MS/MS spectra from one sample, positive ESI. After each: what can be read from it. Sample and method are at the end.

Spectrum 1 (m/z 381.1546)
+++, above 30% of base peak: 381.1541 [C19H25O8+ (precursor)] 303.1225 [C17H19O5+ loss of C2H6O3] 363.1442 [C19H23O7+ loss of H2O] 285.1121 [C17H17O4+ loss of C2H8O4] 257.1170 [C16H17O3+] 289.1069 [C16H17O5+ loss of C3H8O3] 321.1331 [C17H21O6+ loss of C2H4O2] 243.1015 [C15H15O3+] 275.1277 [C16H19O4+] 215.1064 [C14H15O2+]
Interpretation: Composition C19H25O8+; not identified further. Estimated probability 1.00. It comes off at 5.6 min.

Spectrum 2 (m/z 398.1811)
+++, above 30% of base peak: 363.1437 [C19H23O7+ loss of H2O + NH3] 381.1544 [C19H25O8+ loss of NH3] 398.1805 [C19H28NO8+ (precursor)] 280.2464 366.1186 335.1489 [C18H23O6+ loss of CH5NO2] 317.1384 [C18H21O5+ loss of CH7NO3] 349.1286 [C18H21O7+ loss of CH7NO] 345.1333 [C19H21O6+ loss of 2 H2O + NH3] 303.1228 [C17H19O5+ loss of C2H9NO3]
Interpretation: Composition C19H28NO8+; not identified further. Estimated probability 0.99. It comes off at 5.3 min.

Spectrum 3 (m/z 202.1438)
++, 5-30%: 121.1010 [C9H13+ loss of CH7NO3] 93.0697 [C7H9+] 105.0697 [C8H9+ loss of C2H11NO3] 79.0540 [C6H7+] 95.0489 [C6H7O+]
+++, above 30% of base peak: 167.1066 [C10H15O2+ loss of H2O + NH3] 149.0960 [C10H13O+ loss of 2 H2O + NH3] 57.0334 [C3H5O+] 107.0854 [C8H11+ loss of C2H9NO3] 185.1171 [C10H17O3+ loss of NH3]
Interpretation: C10H20NO3+; most likely C10H16O3 as [M+NH4]+. No structure assigned. Likely class: Lactones. Estimated probability 0.95. It comes off at 5.2 min.
Possible structures for C10H16O3 [M+NH4]+ (probability): CC(=O)CCCCC1CCC(=O)O1 (in silico), p=17% | CC(=O)CCC1CC(=O)OC1(C)C, p=3% | 6,6-dimethyl-5-(2-oxopropyl)oxan-2-one, CC(=O)CC1CCC(=O)OC1(C)C, p=3% | none of these, p=77%

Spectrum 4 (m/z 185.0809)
+, below 5%: 142.0777
++, 5-30%: 153.0547 [C8H9O3+ loss of CH4O] 55.0178 [C3H3O+] 143.0703 [C7H11O3+ loss of C2H2O] 79.0541 [C6H7+] 83.0490 [C5H7O+] 55.0542 [C4H7+]
+++, above 30% of base peak: 125.0597 [C7H9O2+ loss of C2H4O2] 97.0647 [C6H9O+ loss of C3H4O3] 111.0440 [C6H7O2+ loss of C3H6O2]
Interpretation: Composition C9H13O4+; not identified further. Estimated probability 1.00. It comes off at 5.3 min.

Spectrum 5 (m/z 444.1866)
+++, above 30% of base peak: 409.1495 [C20H25O9+ loss of H2O + NH3] 377.1232 [C19H21O8+ loss of CH9NO2] 427.1592 [C20H27O10+ loss of NH3] 349.1288 381.1544 [C19H25O8+ loss of CH5NO2] 395.1336 [C19H23O9+ loss of CH7NO] 391.1390 [C20H23O8+ loss of 2 H2O + NH3] 363.1436 [C19H23O7+ loss of CH7NO3] 331.1178 [C18H19O6+] 409.1856
Interpretation: C20H30NO10+; most likely C20H26O10 as [M+NH4]+. No structure assigned. Estimated probability 0.98. It comes off at 5.3 min.

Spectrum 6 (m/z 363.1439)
++, 5-30%: 215.1065 [C14H15O2+] 229.1220 [C15H17O2+] 239.1064 [C16H15O2+]
+++, above 30% of base peak: 363.1440 [C19H23O7+ (precursor)] 285.1121 [C17H17O4+ loss of C2H6O3] 257.1171 [C16H17O3+] 345.1334 [C19H21O6+ loss of H2O] 317.1382 [C18H21O5+ loss of CH2O2] 303.1226 [C17H19O5+ loss of C2H4O2] 243.1014 [C15H15O3+]
Interpretation: Composition C19H23O7+; not identified further. Estimated probability 1.00. It comes off at 5.4 min.

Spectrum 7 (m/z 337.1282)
+++, above 30% of base peak: 337.1274 [C17H21O7+ (precursor)] 231.1015 [C14H15O3+] 277.1069 [C15H17O5+ loss of C2H4O2] 217.0858 [C13H13O3+] 259.0963 [C15H15O4+ loss of C2H6O3] 319.1538 189.0909 [C12H13O2+] 291.1224 [C16H19O5+ loss of CH2O2] 237.1055 203.1066 [C13H15O2+]
Interpretation: Composition C17H21O7+; not identified further. Estimated probability 0.99. It comes off at 5.7 min.

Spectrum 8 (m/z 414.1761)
++, 5-30%: 361.1641
+++, above 30% of base peak: 379.1389 [C19H23O8+ loss of H2O + NH3] 397.1495 [C19H25O9+ loss of NH3] 379.1746 351.1437 [C18H23O7+ loss of CH5NO2] 365.1231 [C18H21O8+ loss of CH7NO] 319.1175 [C17H19O6+ loss of C2H9NO3] 347.1125 [C18H19O7+ loss of CH9NO2] 337.1281 [C17H21O7+ loss of C2H7NO2] 333.1328 [C18H21O6+ loss of CH7NO3]
Interpretation: Composition C19H28NO9+; not identified further. Estimated probability 1.00. It comes off at 5.6 min.

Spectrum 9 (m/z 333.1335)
++, 5-30%: 301.1183 259.1327 [C16H19O3+ loss of C2H2O3]
+++, above 30% of base peak: 333.1335 [C18H21O6+ (precursor)] 227.1065 [C15H15O2+] 273.1118 [C16H17O4+ loss of C2H4O2] 287.1277 [C17H19O4+ loss of CH2O2] 213.0909 [C14H13O2+] 315.1225 [C18H19O5+ loss of H2O] 199.1116 [C14H15O+] 255.1014 [C16H15O3+ loss of C2H6O3]
Interpretation: Composition C18H21O6+; not identified further. Estimated probability 0.99. It comes off at 5.4 min.

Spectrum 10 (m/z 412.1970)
+++, above 30% of base peak: 377.1596 [C20H25O7+ loss of H2O + NH3] 395.1702 [C20H27O8+ loss of NH3] 395.1341 380.1342 377.1235 331.1539 [C19H23O5+ loss of CH7NO3] 412.1951 [C20H30NO8+ (precursor)] 359.1490 [C20H23O6+ loss of 2 H2O + NH3] 349.1282 [C18H21O7+ loss of C2H9NO] 349.1648 [C19H25O6+ loss of CH5NO2]
Interpretation: Composition C20H30NO8+; not identified further. Estimated probability 0.99. It comes off at 5.3 min.

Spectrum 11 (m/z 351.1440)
+++, above 30% of base peak: 351.1439 [C18H23O7+ (precursor)] 273.1121 [C16H17O4+ loss of C2H6O3] 291.1227 [C16H19O5+ loss of C2H4O2] 231.1016 [C14H15O3+] 305.1383 [C17H21O5+ loss of CH2O2] 168.0478 333.1332 [C18H21O6+ loss of H2O] 245.1173 [C15H17O3+] 287.1279 [C17H19O4+ loss of CH2O2 + H2O] 227.1066 [C15H15O2+]
Interpretation: Composition C18H23O7+; not identified further. Estimated probability 1.00. It comes off at 5.6 min.

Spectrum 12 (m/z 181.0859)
++, 5-30%: 153.0910 [C9H13O2+ loss of CO] 79.0539 [C6H7+] 107.0853 [C8H11+ loss of C2H2O3] 91.0540 [C7H7+ loss of C3H6O3] 95.0489 [C6H7O+ loss of C4H6O2] 123.0802 [C8H11O+ loss of C2H2O2]
+++, above 30% of base peak: 121.0646 [C8H9O+ loss of C2H4O2] 181.0858 [C10H13O3+ (precursor)] 93.0696 [C7H9+ loss of C3H4O3] 135.0803 [C9H11O+ loss of CH2O2]
Interpretation: Composition C10H13O3+; not identified further. Estimated probability 1.00. It comes off at 5.1 min.

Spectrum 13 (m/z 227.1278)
++, 5-30%: 145.1011 [C11H13+ loss of CH6O4] 107.0490 [C7H7O+] 199.1116 121.1011 [C9H13+] 163.1117 [C11H15O+ loss of CH2O2 + H2O] 227.1277 [C12H19O4+ (precursor)] 209.1172 [C12H17O3+ loss of H2O]
+++, above 30% of base peak: 191.1066 [C12H15O2+ loss of 2 H2O] 173.0960 [C12H13O+ loss of 3 H2O] 155.0855 [C12H11+ loss of H8O4]
Interpretation: C12H19O4+; most likely C12H18O4 as [M+H]+. No structure assigned. Estimated probability 0.90. It comes off at 5.6 min.

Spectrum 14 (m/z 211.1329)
++, 5-30%: 211.1330 [C12H19O3+ (precursor)] 97.0646 [C6H9O+] 109.0647 [C7H9O+] 105.0698 [C8H9+] 151.0754 [C9H11O2+ loss of C3H8O] 81.0697 [C6H9+] 91.0541 [C7H7+] 193.1224 [C12H17O2+ loss of H2O] 133.1011 [C10H13+ loss of C2H6O3]
+++, above 30% of base peak: 95.0489 [C6H7O+]
Interpretation: C12H19O3+; most likely C12H18O3 as [M+H]+. No structure assigned. Estimated probability 0.72. It comes off at 5.5 min.

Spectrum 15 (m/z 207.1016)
++, 5-30%: 207.1017 [C12H15O3+ (precursor)] 147.0804 [C10H11O+ loss of C2H4O2] 121.0647 [C8H9O+ loss of C4H6O2] 119.0854 [C9H11+ loss of C3H4O3] 189.0910 [C12H13O2+ loss of H2O] 105.0698 [C8H9+] 165.0910 [C10H13O2+ loss of C2H2O] 55.0178 [C3H3O+] 91.0541 [C7H7+]
+++, above 30% of base peak: 149.0598 [C9H9O2+ loss of C3H6O]
Interpretation: Composition C12H15O3+; not identified further. Estimated probability 0.99. It comes off at 5.2 min.

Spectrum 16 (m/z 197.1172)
++, 5-30%: 95.0853 [C7H11+] 119.0854 [C9H11+ loss of C2H6O3] 169.1012 95.0489 [C6H7O+] 137.0596 [C8H9O2+ loss of C3H8O] 109.0647 [C7H9O+ loss of C4H8O2]
+++, above 30% of base peak: 121.0646 [C8H9O+ loss of C3H8O2] 137.0960 [C9H13O+ loss of C2H4O2] 123.0803 [C8H11O+ loss of C3H6O2] 165.0910 [C10H13O2+ loss of CH4O]
Interpretation: Composition C11H17O3+; not identified further. Estimated probability 1.00. It comes off at 5.5 min.

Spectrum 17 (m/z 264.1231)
+, below 5%: 122.0599 176.1069 206.1175 148.0756 220.0967
++, 5-30%: 232.0968 [C13H14NO3+ loss of CH4O] 186.0912 [C12H12NO+ loss of C2H6O3] 160.0756 [C10H10NO+]
+++, above 30% of base peak: 204.1019 [C12H14NO2+ loss of C2H4O2] 264.1231 [C14H18NO4+ (precursor)]
Interpretation: Composition C14H18NO4+; not identified further. Estimated probability 1.00. It comes off at 5.0 min.

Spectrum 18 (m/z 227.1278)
++, 5-30%: 95.0489 [C6H7O+] 163.1117 [C11H15O+ loss of CH2O2 + H2O] 209.1172 [C12H17O3+ loss of H2O] 57.0334 [C3H5O+] 145.1011 [C11H13+ loss of CH6O4] 123.0803 [C8H11O+]
+++, above 30% of base peak: 113.0595 [C6H9O2+] 91.0540 [C7H7+] 109.0646 [C7H9O+] 191.1066 [C12H15O2+ loss of 2 H2O]
Interpretation: C12H19O4+; most likely C12H18O4 as [M+H]+. No structure assigned. Estimated probability 0.93. It comes off at 5.0 min.

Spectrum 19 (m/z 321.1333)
+++, above 30% of base peak: 321.1332 [C17H21O6+ (precursor)] 215.1067 [C14H15O2+] 261.1121 [C15H17O4+ loss of C2H4O2] 201.0909 [C13H13O2+] 275.1279 [C16H19O4+ loss of CH2O2] 243.1015 [C15H15O3+ loss of C2H6O3] 173.0960 [C12H13O+] 303.1229 [C17H19O5+ loss of H2O] 261.0946 187.1117 [C13H15O+]
Interpretation: Composition C17H21O6+; not identified further. Estimated probability 1.00. It comes off at 5.2 min.

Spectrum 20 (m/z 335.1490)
+++, above 30% of base peak: 335.1489 [C18H23O6+ (precursor)] 215.1066 [C14H15O2+] 289.1435 [C17H21O4+ loss of CH2O2] 275.1277 [C16H19O4+ loss of C2H4O2] 131.1178 257.1171 [C16H17O3+ loss of C2H6O3] 201.0909 [C13H13O2+] 317.1383 [C18H21O5+ loss of H2O] 267.2431 229.1223 [C15H17O2+]
Interpretation: Composition C18H23O6+; not identified further. Estimated probability 1.00. It comes off at 5.7 min.

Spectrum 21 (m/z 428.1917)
+++, above 30% of base peak: 393.1544 [C20H25O8+ loss of H2O + NH3] 411.1649 [C20H27O9+ loss of NH3] 365.1597 [C19H25O7+ loss of CH5NO2] 361.1285 [C19H21O7+ loss of CH9NO2] 333.1335 [C18H21O6+ loss of C2H9NO3] 379.1393 347.1491 [C19H23O6+ loss of CH7NO3] 428.1881 [C20H30NO9+ (precursor)] 375.1440 [C20H23O7+ loss of 2 H2O + NH3] 411.1295
Interpretation: Composition C20H30NO9+; not identified further. Estimated probability 1.00. It comes off at 5.5 min.

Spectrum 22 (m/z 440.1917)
+++, above 30% of base peak: 405.1546 [C21H25O8+ loss of H2O + NH3] 440.1919 [C21H30NO9+ (precursor)] 423.1649 [C21H27O9+ loss of NH3] 387.1440 [C21H23O7+ loss of 2 H2O + NH3] 377.1592 [C20H25O7+ loss of CH5NO2] 345.1336 [C19H21O6+ loss of C2H9NO3] 359.1492 [C20H23O6+ loss of CH7NO3] 373.1285 [C20H21O7+ loss of CH9NO2] 423.1292 391.1390 [C20H23O8+ loss of CH7NO]
Interpretation: Composition C21H30NO9+; not identified further. Another ion of the same compound would help confirm this. Estimated probability 0.97. It comes off at 5.5 min.

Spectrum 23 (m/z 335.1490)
+++, above 30% of base peak: 335.1492 [C18H23O6+ (precursor)] 317.1385 [C18H21O5+ loss of H2O] 289.1435 [C17H21O4+ loss of CH2O2] 229.1224 [C15H17O2+] 257.1172 [C16H17O3+ loss of C2H6O3] 201.0910 [C13H13O2+] 215.1065 [C14H15O2+] 275.1277 [C16H19O4+ loss of C2H4O2] 275.0915 [C15H15O5+ loss of C3H8O] 229.0858 [C14H13O3+]
Interpretation: Composition C18H23O6+; not identified further. Estimated probability 1.00. It comes off at 5.2 min.

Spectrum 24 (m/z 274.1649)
++, 5-30%: 111.0440 [C6H7O2+] 257.1381 [C13H21O5+ loss of NH3] 151.1117 [C10H15O+]
+++, above 30% of base peak: 113.0596 [C6H9O2+] 193.1222 [C12H17O2+ loss of CH7NO3] 239.1276 [C13H19O4+ loss of H2O + NH3] 101.0596 [C5H9O2+] 221.1171 [C13H17O3+ loss of 2 H2O + NH3] 111.0804 [C7H11O+] 211.1328 [C12H19O3+ loss of CH5NO2]
Interpretation: Composition C13H24NO5+; not identified further. Estimated probability 1.00. It comes off at 5.0 min.

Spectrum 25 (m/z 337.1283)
+++, above 30% of base peak: 337.1277 [C17H21O7+ (precursor)] 231.1014 [C14H15O3+] 259.0963 [C15H15O4+ loss of C2H6O3] 217.0858 [C13H13O3+] 291.1224 [C16H19O5+ loss of CH2O2] 277.1067 [C15H17O5+ loss of C2H4O2] 189.0908 [C12H13O2+] 319.1176 [C17H19O6+ loss of H2O] 319.1539 245.1171 [C15H17O3+ loss of C2H4O4]
Interpretation: Composition C17H21O7+; not identified further. Estimated probability 0.99. It comes off at 5.0 min.

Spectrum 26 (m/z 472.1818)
+++, above 30% of base peak: 437.1441 [C21H25O10+ loss of H2O + NH3] 437.1806 377.1234 [C19H21O8+ loss of C2H9NO3] 419.1701 409.1494 [C20H25O9+ loss of CH5NO2] 455.1544 [C21H27O11+ loss of NH3] 405.1181 [C20H21O9+ loss of CH9NO2] 423.1287 [C20H23O10+ loss of CH7NO] 405.1545 391.1390 [C20H23O8+ loss of CH7NO3]
Interpretation: C21H30NO11+; most likely C21H26O11 as [M+NH4]+. No structure assigned. Estimated probability 0.95. It comes off at 5.4 min.

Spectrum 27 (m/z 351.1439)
+++, above 30% of base peak: 351.1441 [C18H23O7+ (precursor)] 231.1015 [C14H15O3+] 273.1121 [C16H17O4+ loss of C2H6O3] 305.1382 [C17H21O5+ loss of CH2O2] 333.1335 [C18H21O6+ loss of H2O] 245.1172 [C15H17O3+] 291.1228 [C16H19O5+ loss of C2H4O2] 287.1280 [C17H19O4+ loss of CH2O2 + H2O] 227.1066 [C15H15O2+] 217.0860 [C13H13O3+]
Interpretation: Composition C18H23O7+; not identified further. Estimated probability 1.00. It comes off at 5.0 min.

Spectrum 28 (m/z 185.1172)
++, 5-30%: 121.1011 [C9H13+ loss of CH2O2 + H2O] 142.0777 79.0541 [C6H7+] 111.0804 [C7H11O+ loss of C3H6O2] 167.1067 [C10H15O2+ loss of H2O] 105.0698 [C8H9+ loss of C2H8O3]
+++, above 30% of base peak: 57.0335 [C3H5O+] 107.0855 [C8H11+ loss of C2H6O3] 149.0961 [C10H13O+ loss of 2 H2O] 93.0698 [C7H9+ loss of C3H8O3]
Interpretation: Composition C10H17O3+; not identified further. Estimated probability 0.99. It comes off at 5.2 min.

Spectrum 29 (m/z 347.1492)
++, 5-30%: 255.1015 [C16H15O3+ loss of C3H8O3]
+++, above 30% of base peak: 347.1496 [C19H23O6+ (precursor)] 287.1277 [C17H19O4+ loss of C2H4O2] 329.1386 [C19H21O5+ loss of H2O] 301.1435 [C18H21O4+ loss of CH2O2] 269.1171 [C17H17O3+ loss of C2H6O3] 227.1066 [C15H15O2+] 241.1221 [C16H17O2+] 213.0909 [C14H13O2+] 287.0912 [C16H15O5+ loss of C3H8O]
Interpretation: Composition C19H23O6+; not identified further. Estimated probability 1.00. It comes off at 5.2 min.

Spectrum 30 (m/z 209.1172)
+++, above 30% of base peak: 191.1066 [C12H15O2+ loss of H2O] 99.0439 [C5H7O2+] 209.1172 [C12H17O3+ (precursor)] 163.1116 [C11H15O+ loss of CH2O2] 109.0647 [C7H9O+] 149.0960 [C10H13O+ loss of C2H4O2] 173.0960 [C12H13O+ loss of 2 H2O] 145.1011 [C11H13+ loss of CH2O2 + H2O] 93.0697 [C7H9+] 135.0804 [C9H11O+ loss of C3H6O2]
Interpretation: Composition C12H17O3+; not identified further. Estimated probability 1.00. It comes off at 5.0 min.

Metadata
Acquired on: Orbitrap Fusion Lumos
Material: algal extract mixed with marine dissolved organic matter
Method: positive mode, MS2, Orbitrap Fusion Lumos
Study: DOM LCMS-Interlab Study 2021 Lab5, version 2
